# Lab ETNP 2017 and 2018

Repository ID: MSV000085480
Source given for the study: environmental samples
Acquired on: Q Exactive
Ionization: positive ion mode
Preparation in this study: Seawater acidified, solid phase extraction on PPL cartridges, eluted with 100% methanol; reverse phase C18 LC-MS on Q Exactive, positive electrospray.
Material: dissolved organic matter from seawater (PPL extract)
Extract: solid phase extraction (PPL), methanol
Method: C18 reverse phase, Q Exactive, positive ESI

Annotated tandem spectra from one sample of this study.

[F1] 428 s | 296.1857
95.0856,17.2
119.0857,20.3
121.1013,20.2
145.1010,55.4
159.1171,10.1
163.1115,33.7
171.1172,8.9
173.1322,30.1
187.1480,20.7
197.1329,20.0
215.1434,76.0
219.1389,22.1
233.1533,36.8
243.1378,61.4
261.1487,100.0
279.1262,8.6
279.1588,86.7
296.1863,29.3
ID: C16H26NO4+; most likely C16H22O4 as [M+NH4]+. No structure assigned.
Assigned peaks: 95.0856 C7H11+; 119.0857 C9H11+; 121.1013 C9H13+; 145.1010 C11H13+; 159.1171 C12H15+; 163.1115 C11H15O+; 171.1172 C13H15+; 173.1322 C13H17+; 187.1480 C14H19+; 197.1329 C15H17+ (loss of CH9NO4); 215.1434 C15H19O+ (loss of CH7NO3); 219.1389 C14H19O2+ (loss of C2H7NO2); 233.1533 C15H21O2+ (loss of CH5NO2); 243.1378 C16H19O2+ (loss of 2 H2O + NH3); 261.1487 C16H21O3+ (loss of H2O + NH3); 279.1588 C16H23O4+ (loss of NH3); 296.1863 precursor

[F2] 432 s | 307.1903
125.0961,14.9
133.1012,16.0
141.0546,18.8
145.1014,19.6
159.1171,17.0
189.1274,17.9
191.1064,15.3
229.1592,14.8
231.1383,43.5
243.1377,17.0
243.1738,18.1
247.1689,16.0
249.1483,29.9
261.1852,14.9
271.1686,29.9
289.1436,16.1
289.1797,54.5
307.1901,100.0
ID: Composition C18H27O4+; not identified further.
Assigned peaks: 125.0961 C8H13O+; 133.1012 C10H13+; 141.0546 C7H9O3+; 145.1014 C11H13+; 159.1171 C12H15+; 189.1274 C13H17O+; 191.1064 C12H15O2+; 229.1592 C16H21O+ (loss of C2H6O3); 231.1383 C15H19O2+ (loss of C3H8O2); 243.1377 C16H19O2+ (loss of C2H8O2); 243.1738 C17H23O+ (loss of CH2O2 + H2O); 247.1689 C16H23O2+ (loss of C2H4O2); 249.1483 C15H21O3+ (loss of C3H6O); 261.1852 C17H25O2+ (loss of CH2O2); 271.1686 C18H23O2+ (loss of 2 H2O); 289.1797 C18H25O3+ (loss of H2O); 307.1901 precursor

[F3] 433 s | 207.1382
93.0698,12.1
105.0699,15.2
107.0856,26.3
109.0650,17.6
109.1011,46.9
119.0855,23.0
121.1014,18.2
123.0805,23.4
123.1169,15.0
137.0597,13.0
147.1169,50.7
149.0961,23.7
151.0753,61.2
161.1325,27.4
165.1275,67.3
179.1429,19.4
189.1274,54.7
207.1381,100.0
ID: Composition C13H19O2+; not identified further.
Assigned peaks: 93.0698 C7H9+; 105.0699 C8H9+; 107.0856 C8H11+; 109.0650 C7H9O+ (loss of C6H10O); 109.1011 C8H13+ (loss of C5H6O2); 119.0855 C9H11+ (loss of C4H8O2); 121.1014 C9H13+ (loss of C4H6O2); 123.0805 C8H11O+ (loss of C5H8O); 123.1169 C9H15+ (loss of C4H4O2); 137.0597 C8H9O2+ (loss of C5H10); 147.1169 C11H15+ (loss of C2H4O2); 149.0961 C10H13O+ (loss of C3H6O); 151.0753 C9H11O2+ (loss of C4H8); 161.1325 C12H17+ (loss of CH2O2); 165.1275 C11H17O+ (loss of C2H2O); 179.1429 C12H19O+ (loss of CO); 189.1274 C13H17O+ (loss of H2O); 207.1381 precursor
